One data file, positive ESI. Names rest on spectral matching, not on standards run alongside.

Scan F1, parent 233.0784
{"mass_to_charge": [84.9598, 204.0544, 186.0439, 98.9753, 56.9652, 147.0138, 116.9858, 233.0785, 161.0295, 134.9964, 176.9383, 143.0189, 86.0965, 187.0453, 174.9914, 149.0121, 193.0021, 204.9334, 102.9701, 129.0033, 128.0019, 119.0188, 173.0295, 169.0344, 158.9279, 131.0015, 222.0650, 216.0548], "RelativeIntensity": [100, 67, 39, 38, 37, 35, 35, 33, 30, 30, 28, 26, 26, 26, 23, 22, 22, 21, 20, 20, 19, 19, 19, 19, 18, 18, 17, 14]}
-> No confident match or formula. Observed at 18 s.

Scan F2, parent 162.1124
{"mass_to_charge": [102.0549, 58.0656, 116.1070, 144.1019, 72.0811, 74.0603, 116.0706, 56.0499, 74.0239, 84.0809, 84.9598, 88.0393, 162.1126, 84.0445, 145.1054, 98.0964, 121.9579, 98.0601, 56.9652, 115.0867, 127.0752, 103.0583, 100.0756, 73.0843, 117.0738, 85.0284, 95.0491, 102.0913], "RelativeIntensity": [100, 72, 62, 58, 43, 41, 40, 36, 30, 27, 21, 19, 17, 11, 8, 8, 7, 6, 6, 4, 4, 4, 4, 4, 4, 4, 4, 3], "ann": ["C4H8NO2+ (loss of C3H8O)", "C3H8N+ (loss of C4H8O3)", "C6H14NO+ (loss of CH2O2)", "C7H14NO2+ (loss of H2O)", "C4H10N+ (loss of C3H6O3)", "C3H8NO+ (loss of C4H8O2)", "C5H10NO2+ (loss of C2H6O)", "C3H6N+ (loss of C4H10O3)", "C2H4NO2+ (loss of C5H12O)", "C5H10N+ (loss of C2H6O3)", "", "C3H6NO2+ (loss of C4H10O)", "C7H16NO3+ (precursor)", "C4H6NO+ (loss of C3H10O2)", "", "C6H12N+ (loss of CH2O2 + H2O)", "", "C5H8NO+ (loss of C2H8O2)", "", "", "C7H11O2+ (loss of H2O + NH3)", "", "", "", "", "", "", ""]}
-> The ion is C7H16NO3+. Likely class: Carboxylic acids and derivatives. (p = 1.00). Observed at 26 s.

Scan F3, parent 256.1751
{"mass_to_charge": [89.0597, 133.0858, 239.1488, 177.1121, 151.0964, 195.1228, 240.1522], "RelativeIntensity": [100, 59, 50, 8, 5, 3, 3], "ann": ["C4H9O2+ (loss of C6H17NO4)", "", "", "C8H17O4+ (loss of C2H9NO2)", "", "", ""]}
-> Formula C10H22O6, ion [M+NH4]+. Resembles pentaethylene glycol (OCCOCCOCCOCCOCCO) but not peak for peak; possibly an isomer. Observed at 35 s.

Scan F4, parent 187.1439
{"mass_to_charge": [145.1335, 128.1069, 86.0965, 114.0913, 187.1439, 131.1178, 72.0810, 72.0446, 100.0756, 158.9966, 56.9652, 142.1227, 146.1370, 84.0809, 177.0070, 129.1104, 84.9598, 60.0448, 169.1337, 69.0702], "RelativeIntensity": [100, 94, 73, 31, 26, 22, 14, 9, 5, 5, 5, 4, 4, 4, 4, 4, 4, 3, 3, 3], "ann": ["C7H17N2O+ (loss of C2H2O)", "C7H14NO+ (*CCCCCNC(C)=O)", "C5H12N+ (loss of C4H7NO2)", "C6H12NO+ (*CCCCNC(C)=O)", "C9H19N2O2+ (precursor)", "C6H15N2O+ (loss of C3H4O)", "C4H10N+ (loss of C5H9NO2)", "C3H6NO+ (loss of C6H13NO)", "C5H10NO+ (*CCCNC(C)=O)", "", "", "", "", "C5H10N+ (loss of C4H9NO2)", "", "", "", "C2H6NO+ (loss of C7H13NO)", "C9H17N2O+ (loss of H2O)", "C5H9+ (loss of C4H10N2O2)"]}
-> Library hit: N-(5-acetamidopentyl)acetamide; C9H18N2O2; [M+H]+; C(C)(=O)NCCCCCNC(C)=O. (Organic acids and derivatives > Carboxylic acids and derivatives). Observed at 37 s.

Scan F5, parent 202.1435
{"mass_to_charge": [156.1384, 202.1436, 86.0965, 144.1019, 174.9913, 100.0756, 193.0020, 184.1331, 88.0757, 102.0913, 132.1019, 138.1276, 101.0597, 70.0654, 84.0808, 126.0914, 56.9652, 157.1432, 69.0702], "RelativeIntensity": [100, 23, 20, 17, 14, 10, 9, 8, 6, 6, 5, 5, 5, 4, 4, 4, 4, 4, 3], "ann": ["C9H18NO+ (loss of CH2O2)", "C10H20NO3+ (precursor)", "C5H12N+ (loss of C5H8O3)", "C7H14NO2+ (loss of C3H6O)", "", "C5H10NO+ (loss of C5H10O2)", "", "C10H18NO2+ (loss of H2O)", "C4H10NO+ (loss of C6H10O2)", "C5H12NO+ (loss of C5H8O2)", "C6H14NO2+ (loss of C4H6O)", "C9H16N+ (loss of CH2O2 + H2O)", "C5H9O2+ (loss of C5H11NO)", "C4H8N+ (loss of C6H12O3)", "C5H10N+ (loss of C5H10O3)", "C7H12NO+ (loss of C3H8O2)", "", "", ""]}
-> Ion C10H20NO3+, likely [M+H]+ of C10H19NO3; structure open. (p = 0.94). Observed at 25 s.
Ranked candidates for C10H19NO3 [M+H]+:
CC(=O)C(C)NC(CC(C)C)C(=O)O (in silico): 8%
CCC(C)C(NC(C)C(C)=O)C(=O)O (in silico): 7%
other: 85%

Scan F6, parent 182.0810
{"mass_to_charge": [136.0757, 123.0440, 165.0546, 119.0491, 147.0440, 91.0542, 154.0349, 137.0792], "RelativeIntensity": [100, 39, 39, 23, 20, 8, 5, 4], "ann": ["C8H10NO+ (loss of CH2O2)", "C7H7O2+ (loss of C2H5NO)", "C9H9O3+ (loss of NH3)", "C8H7O+ (loss of CH5NO2)", "C9H7O2+ (loss of H2O + NH3)", "C7H7+ (loss of C2H5NO3)", "", ""]}
-> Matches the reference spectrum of Tyrosine. Formula C9H11NO3, ion [M+H]+, structure NC(Cc1ccc(O)cc1)C(=O)O. Observed at 22 s.

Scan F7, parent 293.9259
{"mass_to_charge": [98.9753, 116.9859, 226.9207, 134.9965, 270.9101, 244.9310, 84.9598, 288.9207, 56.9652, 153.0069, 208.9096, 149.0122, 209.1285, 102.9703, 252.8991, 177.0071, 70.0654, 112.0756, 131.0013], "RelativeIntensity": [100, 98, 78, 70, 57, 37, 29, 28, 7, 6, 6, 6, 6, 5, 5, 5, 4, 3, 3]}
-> No annotation. Observed at 19 s.

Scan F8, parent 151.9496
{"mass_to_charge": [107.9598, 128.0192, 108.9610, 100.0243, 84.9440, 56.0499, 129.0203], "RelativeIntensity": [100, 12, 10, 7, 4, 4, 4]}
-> Not annotated. Observed at 20 s.

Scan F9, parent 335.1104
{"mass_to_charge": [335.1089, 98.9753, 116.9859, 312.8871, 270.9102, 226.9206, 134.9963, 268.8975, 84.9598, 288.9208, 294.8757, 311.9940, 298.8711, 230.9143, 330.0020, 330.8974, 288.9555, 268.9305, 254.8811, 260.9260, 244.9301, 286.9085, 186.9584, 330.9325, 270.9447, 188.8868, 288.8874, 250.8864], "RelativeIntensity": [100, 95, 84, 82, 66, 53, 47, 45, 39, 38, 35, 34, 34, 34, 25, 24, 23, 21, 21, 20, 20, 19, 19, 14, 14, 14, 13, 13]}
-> No confident match or formula. Observed at 18 s.

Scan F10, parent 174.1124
{"mass_to_charge": [128.1069, 156.1020, 174.1124, 116.0706, 86.0965, 56.9652, 70.0654, 72.0810, 114.0913, 101.0597, 84.9598, 87.0441, 110.0964, 112.0756, 138.0913, 156.9808, 88.0757, 74.0603, 129.1021, 128.9859, 146.9964, 60.0561, 86.0601, 118.0862, 114.0550, 98.9753, 55.0547, 131.1179], "RelativeIntensity": [100, 68, 49, 49, 44, 44, 40, 37, 35, 23, 22, 21, 21, 19, 18, 17, 16, 16, 15, 14, 14, 13, 13, 12, 11, 11, 10, 10], "ann": ["C7H14NO+ (loss of CH2O2)", "C8H14NO2+ (loss of H2O)", "C8H16NO3+ (precursor)", "C5H10NO2+ (loss of C3H6O)", "C5H12N+ (loss of C3H4O3)", "", "C4H8N+ (loss of C4H8O3)", "C4H10N+ (loss of C4H6O3)", "C6H12NO+ (loss of C2H4O2)", "C5H9O2+ (loss of C3H7NO)", "", "C4H7O2+ (loss of C4H9NO)", "C7H12N+ (loss of CH2O2 + H2O)", "C6H10NO+ (loss of C2H6O2)", "C8H12NO+ (loss of 2 H2O)", "", "C4H10NO+ (loss of C4H6O2)", "C3H8NO+ (loss of C5H8O2)", "", "", "", "", "C4H8NO+ (loss of C4H8O2)", "C5H12NO2+ (loss of C3H4O)", "C5H8NO2+ (loss of C3H8O)", "", "C4H7+ (loss of C4H9NO3)", ""]}
-> Ion C8H16NO3+, likely [M+H]+ of C8H15NO3; structure open. (p = 0.92). Observed at 22 s.
Ranked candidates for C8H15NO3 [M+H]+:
CC(=O)CC(C)NC(C)C(=O)O: 32%
3-methyl-2-(propanoylamino)butanoic acid, CCC(=O)NC(C(=O)O)C(C)C: 5%
CC(C=O)NC(C(=O)O)C(C)C: 4%
3-methyl-2-(2-oxopropylamino)butanoic acid, CC(=O)CNC(C(=O)O)C(C)C: 3%
other: 56%

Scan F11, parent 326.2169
{"mass_to_charge": [195.1227, 86.0965, 89.0597, 132.1019, 133.0859, 177.1121, 107.0702, 151.0965, 121.0647, 196.1260], "RelativeIntensity": [100, 72, 70, 69, 36, 7, 7, 6, 5, 4], "ann": ["C8H19O5+ (loss of C6H13NO2)", "C5H12N+", "C4H9O2+", "C6H14NO2+ (loss of C8H18O5)", "", "C8H17O4+ (loss of C6H15NO3)", "C4H11O3+", "C6H15O4+ (loss of C8H17NO3)", "C8H9O+", ""]}
-> The ion is C14H32NO7+. This ion alone may not settle the call. (p = 0.90). Observed at 24 s.

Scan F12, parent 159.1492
{"mass_to_charge": [86.0964, 142.1226, 159.1491, 88.0393, 86.0601, 100.0756, 114.0913, 103.1229, 57.0339, 84.0808, 69.0701, 98.9752, 74.0602], "RelativeIntensity": [100, 47, 38, 35, 14, 9, 7, 5, 5, 4, 4, 3, 3], "ann": ["C5H12N+ (*CCCCCN)", "C8H16NO+ (loss of NH3)", "C8H19N2O+ (precursor)", "", "C4H8NO+ (*CNC(=O)CC)", "C5H10NO+ (*CCNC(=O)CC)", "C6H12NO+ (loss of C2H7N)", "C5H15N2+ (*NCCCCCN)", "C3H5O+ (loss of C5H14N2)", "C5H10N+ (loss of C3H9NO)", "C5H9+ (loss of C3H10N2O)", "", "C3H8NO+ (loss of C5H11N)"]}
-> Neutral formula C8H18N2O ([M+H]+); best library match C3:0 Cadaverine, SMILES CCC(=O)NCCCCCN. Observed at 22 s.

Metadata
Organism: Homo sapiens
Instrument: Q Exactive
Study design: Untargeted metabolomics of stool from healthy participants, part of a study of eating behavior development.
Run details: method: C18 RP-UHPLC, Q Exactive, positive mode; extract: ethanol-water (9:1); clinical group: healthy; material: stool
Project: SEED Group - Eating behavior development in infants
